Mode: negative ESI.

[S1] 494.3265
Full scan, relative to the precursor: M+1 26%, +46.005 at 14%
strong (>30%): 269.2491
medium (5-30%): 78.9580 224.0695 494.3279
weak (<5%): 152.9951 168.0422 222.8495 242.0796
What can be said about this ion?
Likely formula C24H50NO7P ([M-H]-, ion C24H49NO7P-). Class: Glycerophospholipids. (p = 0.91). Retention 229 s.
Peak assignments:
- m/z 494.3279 C24H49NO7P- precursor
- m/z 269.2491 C17H33O2-
- m/z 224.0695 C7H15NO5P-

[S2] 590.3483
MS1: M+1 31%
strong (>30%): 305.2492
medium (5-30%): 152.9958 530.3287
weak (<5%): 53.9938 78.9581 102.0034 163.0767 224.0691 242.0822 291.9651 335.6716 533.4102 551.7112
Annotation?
LPC 20:3, C28H52NO7P, [M+HCOO]-; lysophosphatidylcholine by its class-specific fragments. Retention 168 s.
Peak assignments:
- m/z 530.3287 C27H49NO7P- loss of C2H4O2
- m/z 305.2492 C20H33O2-
- m/z 152.9958 C3H6O5P-

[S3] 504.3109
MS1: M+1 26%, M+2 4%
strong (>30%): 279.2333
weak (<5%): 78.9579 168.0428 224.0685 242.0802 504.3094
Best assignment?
Likely formula C25H48NO7P ([M-H]-, ion C25H47NO7P-). Class: Glycerophospholipids. (p = 0.99). Retention 149 s.
Chance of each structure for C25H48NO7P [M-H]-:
- CCCCCC=CCC=CCCCCCCCC(=O)OCC(O)COP(=O)(O)OCCN(C)C (in silico) 0.13
- CCCCCC=CCC=CCCCCCCCC(=O)OC(CO)COP(=O)(O)OCCN(C)C 0.13
- none of these 0.74
Peak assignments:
- m/z 504.3094 C25H47NO7P- precursor
- m/z 279.2333 C18H31O2-

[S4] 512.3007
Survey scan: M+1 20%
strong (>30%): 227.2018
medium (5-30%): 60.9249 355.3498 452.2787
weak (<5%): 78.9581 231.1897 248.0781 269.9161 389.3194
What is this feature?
[M+HCOO]- of LPC 14:0, C22H46NO7P (rule-based lipid annotation). Retention 133 s.
Peak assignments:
- m/z 452.2787 C21H43NO7P- loss of C2H4O2
- m/z 227.2018 C14H27O2-

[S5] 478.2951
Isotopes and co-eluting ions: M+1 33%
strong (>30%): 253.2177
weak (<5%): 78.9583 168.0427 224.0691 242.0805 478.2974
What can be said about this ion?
Likely formula C23H46NO7P ([M-H]-, ion C23H45NO7P-). Class: Glycerophospholipids. (p = 0.99). Retention 141 s.
Chance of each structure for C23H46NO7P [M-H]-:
- CCCCCCC=CCCCCCCCC(=O)OCC(O)COP(=O)(O)OCCN(C)C (in silico) 0.15
- none of these 0.85
Peak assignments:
- m/z 478.2974 C23H45NO7P- precursor
- m/z 253.2177 C16H29O2-

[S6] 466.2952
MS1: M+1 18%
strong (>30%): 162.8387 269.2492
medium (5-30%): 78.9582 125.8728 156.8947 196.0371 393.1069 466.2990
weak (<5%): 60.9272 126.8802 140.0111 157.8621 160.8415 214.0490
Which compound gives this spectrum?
[M-H]- of LPE 17:0, C22H46NO7P (rule-based lipid annotation). Retention 258 s.
Peak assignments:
- m/z 466.2990 C22H45NO7P- precursor
- m/z 269.2492 C17H33O2-

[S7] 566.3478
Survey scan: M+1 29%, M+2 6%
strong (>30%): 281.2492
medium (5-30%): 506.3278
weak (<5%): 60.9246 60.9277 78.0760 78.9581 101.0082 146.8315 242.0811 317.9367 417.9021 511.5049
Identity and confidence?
Level 3: LPC 18:1 | C26H52NO7P | [M+HCOO]-. Retention 191 s.
Peak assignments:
- m/z 506.3278 C25H49NO7P- loss of C2H4O2
- m/z 281.2492 C18H33O2-

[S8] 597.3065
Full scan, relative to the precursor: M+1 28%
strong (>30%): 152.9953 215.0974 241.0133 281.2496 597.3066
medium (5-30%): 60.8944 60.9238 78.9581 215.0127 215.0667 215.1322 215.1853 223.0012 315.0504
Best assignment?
[M-H]- of LPI 18:1, C27H51O12P (rule-based lipid annotation). The chain is known only by its carbons and double bonds. Retention 162 s.
Peak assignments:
- m/z 597.3066 C27H50O12P- precursor
- m/z 315.0504 C9H16O10P-
- m/z 281.2496 C18H33O2-
- m/z 241.0133 C6H10O8P-
- m/z 215.0127 C8H8O5P-

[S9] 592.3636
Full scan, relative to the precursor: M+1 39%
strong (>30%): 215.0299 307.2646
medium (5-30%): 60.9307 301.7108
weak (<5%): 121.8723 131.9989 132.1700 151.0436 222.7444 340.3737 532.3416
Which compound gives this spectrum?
Level 3: LPC 20:2 | C28H54NO7P | [M+HCOO]-. Retention 212 s.
Peak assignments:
- m/z 307.2646 C20H35O2-

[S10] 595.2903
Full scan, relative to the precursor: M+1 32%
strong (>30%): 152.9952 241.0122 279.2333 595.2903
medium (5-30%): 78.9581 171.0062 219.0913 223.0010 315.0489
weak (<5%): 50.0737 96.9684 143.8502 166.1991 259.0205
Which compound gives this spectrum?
Level 3: LPI 18:2 | C27H49O12P | [M-H]-. Retention 131 s.
Peak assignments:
- m/z 595.2903 C27H48O12P- precursor
- m/z 315.0489 C9H16O10P-
- m/z 279.2333 C18H31O2-
- m/z 241.0122 C6H10O8P-
- m/z 171.0062 C3H8O6P-

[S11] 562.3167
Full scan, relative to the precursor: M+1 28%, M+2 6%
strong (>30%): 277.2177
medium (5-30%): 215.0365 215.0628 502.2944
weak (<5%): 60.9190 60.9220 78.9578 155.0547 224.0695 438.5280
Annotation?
lysophosphatidylcholine; LPC 18:3; C26H48NO7P; [M+HCOO]-. Retention 124 s.
Peak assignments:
- m/z 502.2944 C25H45NO7P- loss of C2H4O2
- m/z 277.2177 C18H29O2-
- m/z 215.0365 C12H7O4-

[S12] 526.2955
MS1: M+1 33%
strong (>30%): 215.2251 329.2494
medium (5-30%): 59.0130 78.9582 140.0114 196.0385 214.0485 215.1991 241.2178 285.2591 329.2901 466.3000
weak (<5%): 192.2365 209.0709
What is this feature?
Lipid: LPE 22:5 (C27H46NO7P, [M-H]-). Retention 171 s.
Peak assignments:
- m/z 329.2494 C22H33O2-
- m/z 285.2591 C21H33-
- m/z 241.2178 C15H29O2-
- m/z 196.0385 C5H11NO5P-

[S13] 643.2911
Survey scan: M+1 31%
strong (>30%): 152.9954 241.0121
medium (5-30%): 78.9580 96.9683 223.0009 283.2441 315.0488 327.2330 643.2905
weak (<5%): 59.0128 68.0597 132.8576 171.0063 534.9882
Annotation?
Level 3: LPI 22:6 | C31H49O12P | [M-H]-. Retention 117 s.
Peak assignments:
- m/z 643.2905 C31H48O12P- precursor
- m/z 327.2330 C15H36O5P-
- m/z 283.2441 C21H31-
- m/z 241.0121 C6H10O8P-

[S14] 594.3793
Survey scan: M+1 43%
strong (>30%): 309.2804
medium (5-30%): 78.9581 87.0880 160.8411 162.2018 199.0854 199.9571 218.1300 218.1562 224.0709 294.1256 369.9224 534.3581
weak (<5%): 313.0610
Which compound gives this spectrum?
Lipid: LPC 20:1 (C28H56NO7P, [M+HCOO]-). Retention 288 s.
Peak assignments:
- m/z 534.3581 C27H53NO7P- loss of C2H4O2
- m/z 309.2804 C20H37O2-
- m/z 224.0709 C7H15NO5P-
- m/z 218.1562 C14H20NO-

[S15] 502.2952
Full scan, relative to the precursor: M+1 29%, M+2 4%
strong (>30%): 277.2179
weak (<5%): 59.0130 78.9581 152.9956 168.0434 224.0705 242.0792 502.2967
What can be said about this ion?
Likely formula C25H46NO7P ([M-H]-, ion C25H45NO7P-). Class: Glycerophospholipids. (p = 0.99). Retention 125 s.
Chance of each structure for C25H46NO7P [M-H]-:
- CCC=CCC=CCC=CCCCCCCCC(=O)OCC(O)COP(=O)(O)OCCN(C)C 0.43
- none of these 0.57
Peak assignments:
- m/z 502.2967 C25H45NO7P- precursor
- m/z 277.2179 C18H29O2-

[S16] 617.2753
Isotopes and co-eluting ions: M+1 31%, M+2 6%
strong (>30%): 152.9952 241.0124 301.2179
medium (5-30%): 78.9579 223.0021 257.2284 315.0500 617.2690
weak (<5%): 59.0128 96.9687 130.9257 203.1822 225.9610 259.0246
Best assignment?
Lipid: LPI 20:5 (C29H47O12P, [M-H]-). Retention 106 s.
Peak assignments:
- m/z 617.2690 C29H46O12P- precursor
- m/z 315.0500 C9H16O10P-
- m/z 301.2179 C20H29O2-
- m/z 257.2284 C19H29-
- m/z 241.0124 C6H10O8P-
- m/z 223.0021 C6H8O7P-

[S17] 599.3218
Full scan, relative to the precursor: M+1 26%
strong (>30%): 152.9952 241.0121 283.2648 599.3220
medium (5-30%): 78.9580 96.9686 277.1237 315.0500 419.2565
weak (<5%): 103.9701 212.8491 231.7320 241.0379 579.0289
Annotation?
lysophosphatidylinositol; LPI 18:0; C27H53O12P; [M-H]-. Retention 240 s.
Peak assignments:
- m/z 599.3220 C27H52O12P- precursor
- m/z 315.0500 C9H16O10P-
- m/z 283.2648 C18H35O2-
- m/z 241.0121 C6H10O8P-

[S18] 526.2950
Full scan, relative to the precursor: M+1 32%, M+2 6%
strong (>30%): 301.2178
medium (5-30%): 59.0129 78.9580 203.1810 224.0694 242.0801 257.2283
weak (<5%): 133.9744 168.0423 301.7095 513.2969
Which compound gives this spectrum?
Likely formula C27H46NO7P ([M-H]-, ion C27H45NO7P-). Class: Glycerophospholipids. (p = 0.97). Retention 120 s.
Chance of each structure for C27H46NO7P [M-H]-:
- CCC=CCC=CCC=CCC=CCC=CCCCC(=O)OCC(O)COP(=O)(O)OCCN(C)C (in silico) 0.15
- none of these 0.85
Peak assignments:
- m/z 301.2178 C20H29O2-
- m/z 257.2283 C19H29-
- m/z 242.0801 C7H17NO6P-
- m/z 224.0694 C7H15NO5P-
- m/z 203.1810 C15H23-

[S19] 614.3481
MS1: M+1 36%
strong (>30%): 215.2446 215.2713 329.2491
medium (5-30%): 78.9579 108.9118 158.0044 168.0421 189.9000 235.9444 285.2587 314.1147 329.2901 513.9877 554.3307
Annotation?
Lipid: LPC 22:5 (C30H52NO7P, [M+HCOO]-). Retention 167 s.
Peak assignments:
- m/z 329.2491 C22H33O2-

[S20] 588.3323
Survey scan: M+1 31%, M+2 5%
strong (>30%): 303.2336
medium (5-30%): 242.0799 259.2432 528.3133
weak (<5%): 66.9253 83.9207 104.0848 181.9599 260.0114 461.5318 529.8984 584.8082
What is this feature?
Lipid: LPC 20:4 (C28H50NO7P, [M+HCOO]-). Retention 141 s.
Peak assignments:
- m/z 528.3133 C27H47NO7P- loss of C2H4O2
- m/z 303.2336 C20H31O2-

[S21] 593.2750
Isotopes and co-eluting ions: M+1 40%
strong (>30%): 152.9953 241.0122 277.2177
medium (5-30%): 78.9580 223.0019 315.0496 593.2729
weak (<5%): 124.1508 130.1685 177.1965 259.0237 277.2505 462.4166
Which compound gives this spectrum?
Fragments are those of a lysophosphatidylinositol. Mass fits LPI 18:3, C27H47O12P, as [M-H]-. Retention 111 s.
Peak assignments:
- m/z 593.2729 C27H46O12P- precursor
- m/z 315.0496 C9H16O10P-
- m/z 277.2177 C18H29O2-
- m/z 241.0122 C6H10O8P-
- m/z 223.0019 C6H8O7P-

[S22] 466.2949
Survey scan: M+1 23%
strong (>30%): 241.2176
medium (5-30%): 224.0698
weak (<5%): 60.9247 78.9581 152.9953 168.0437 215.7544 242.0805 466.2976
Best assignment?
Likely formula C22H46NO7P ([M-H]-, ion C22H45NO7P-). Class: Glycerophospholipids. (p = 0.99). Retention 159 s.
Chance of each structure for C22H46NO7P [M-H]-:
- CCCCCCCCCCCCCCC(=O)OCC(O)COP(=O)(O)OCCN(C)C (in silico) 0.14
- CC(C)CCCCCCCCCC(C)C(=O)OCC(O)COP(=O)(O)OCCN(C)C 0.04
- none of these 0.82
Peak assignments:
- m/z 466.2976 C22H45NO7P- precursor
- m/z 241.2176 C15H29O2-
- m/z 224.0698 C7H15NO5P-

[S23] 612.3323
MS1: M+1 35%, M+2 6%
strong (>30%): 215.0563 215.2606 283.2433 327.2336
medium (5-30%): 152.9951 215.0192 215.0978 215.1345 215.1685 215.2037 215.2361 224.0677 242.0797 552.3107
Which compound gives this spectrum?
Lipid: LPC 22:6 (C30H50NO7P, [M+HCOO]-). Retention 134 s.
Peak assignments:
- m/z 552.3107 C29H47NO7P- loss of C2H4O2
- m/z 327.2336 C22H31O2-
- m/z 242.0797 C11H14O6-•
- m/z 215.0563 C9H11O6-

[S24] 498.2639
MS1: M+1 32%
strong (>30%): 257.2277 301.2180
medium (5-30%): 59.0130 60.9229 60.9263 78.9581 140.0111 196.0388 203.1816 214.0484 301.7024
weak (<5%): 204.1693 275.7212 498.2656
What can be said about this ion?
Level 3: LPE 20:5 | C25H42NO7P | [M-H]-. Retention 126 s.
Peak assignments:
- m/z 498.2656 C25H41NO7P- precursor
- m/z 301.2180 C20H29O2-
- m/z 257.2277 C19H29-
- m/z 203.1816 C15H23-
- m/z 196.0388 C5H11NO5P-

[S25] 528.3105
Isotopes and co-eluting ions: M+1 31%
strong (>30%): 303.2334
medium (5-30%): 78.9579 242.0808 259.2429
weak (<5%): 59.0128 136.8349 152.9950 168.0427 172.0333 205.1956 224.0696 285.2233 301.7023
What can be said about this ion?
Likely formula C27H48NO7P ([M-H]-, ion C27H47NO7P-). Class: Glycerophospholipids. (p = 0.99). Retention 141 s.
Peak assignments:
- m/z 303.2334 C20H31O2-
- m/z 242.0808 C7H17NO6P-
- m/z 224.0696 C7H15NO5P-

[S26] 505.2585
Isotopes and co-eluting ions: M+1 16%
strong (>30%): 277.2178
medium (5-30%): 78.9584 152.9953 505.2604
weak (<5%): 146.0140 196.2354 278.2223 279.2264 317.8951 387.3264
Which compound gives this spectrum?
Lipid LPG 18:3 (C24H43O9P, [M-H]-); chains and positions are not fixed. (p = 0.95). Retention 114 s.
Peak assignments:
- m/z 505.2604 C24H42O9P- precursor
- m/z 277.2178 C18H29O2-

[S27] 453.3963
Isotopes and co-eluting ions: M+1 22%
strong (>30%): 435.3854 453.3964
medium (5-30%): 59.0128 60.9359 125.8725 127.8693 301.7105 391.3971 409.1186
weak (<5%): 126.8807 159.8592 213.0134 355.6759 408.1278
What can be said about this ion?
Likely formula C28H54O4 ([M-H]-, ion C28H53O4-). Class: Fatty Acyls. (p = 0.94). Retention 371 s.
Peak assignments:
- m/z 453.3964 C28H53O4- precursor
- m/z 435.3854 C28H51O3- loss of H2O
- m/z 391.3971 C27H51O- loss of CH2O3

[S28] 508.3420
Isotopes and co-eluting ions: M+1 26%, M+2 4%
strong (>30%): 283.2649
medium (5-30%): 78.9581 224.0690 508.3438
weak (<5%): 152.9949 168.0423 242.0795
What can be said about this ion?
Likely formula C25H52NO7P ([M-H]-, ion C25H51NO7P-). Class: Glycerophospholipids. (p = 0.99). Retention 285 s.
Chance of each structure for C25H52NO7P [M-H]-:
- CCCCCCCCCCCCCCCCCC(=O)OCC(O)COP(=O)(O)OCCN(C)C 0.47
- none of these 0.53
Peak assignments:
- m/z 508.3438 C25H51NO7P- precursor
- m/z 283.2649 C18H35O2-

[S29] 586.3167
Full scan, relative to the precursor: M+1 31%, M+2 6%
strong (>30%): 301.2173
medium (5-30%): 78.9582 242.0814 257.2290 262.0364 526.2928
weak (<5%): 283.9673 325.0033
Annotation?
[M+HCOO]- of LPC 20:5, C28H48NO7P (rule-based lipid annotation). Double-bond position and branching are not determined. Retention 120 s.
Peak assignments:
- m/z 262.0364 C12H8NO6-
- m/z 257.2290 C19H29-
- m/z 242.0814 C7H17NO6P-

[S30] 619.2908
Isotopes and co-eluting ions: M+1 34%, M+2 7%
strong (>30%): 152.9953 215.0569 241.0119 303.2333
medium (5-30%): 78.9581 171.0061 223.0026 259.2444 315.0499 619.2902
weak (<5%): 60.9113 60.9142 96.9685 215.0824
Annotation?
[M-H]- of LPI 20:4, C29H49O12P (rule-based lipid annotation). Retention 124 s.
Peak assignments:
- m/z 619.2902 C29H48O12P- precursor
- m/z 315.0499 C9H16O10P-
- m/z 303.2333 C20H31O2-
- m/z 259.2444 C19H31-
- m/z 223.0026 C6H8O7P-
- m/z 215.0569 C9H11O6-

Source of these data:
Species: Danio rerio
MS platform: Thermo Q Exactive HF-X Orbitrap
Time: 4 weeks
Method: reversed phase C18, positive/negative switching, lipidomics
Genotype: tango2 mutant
Material: muscle
Run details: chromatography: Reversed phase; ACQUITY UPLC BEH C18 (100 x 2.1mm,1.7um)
Dataset: Lipidomics of Tango2 Deficient and Wildtype Zebrafish Muscle Tissue
Accession: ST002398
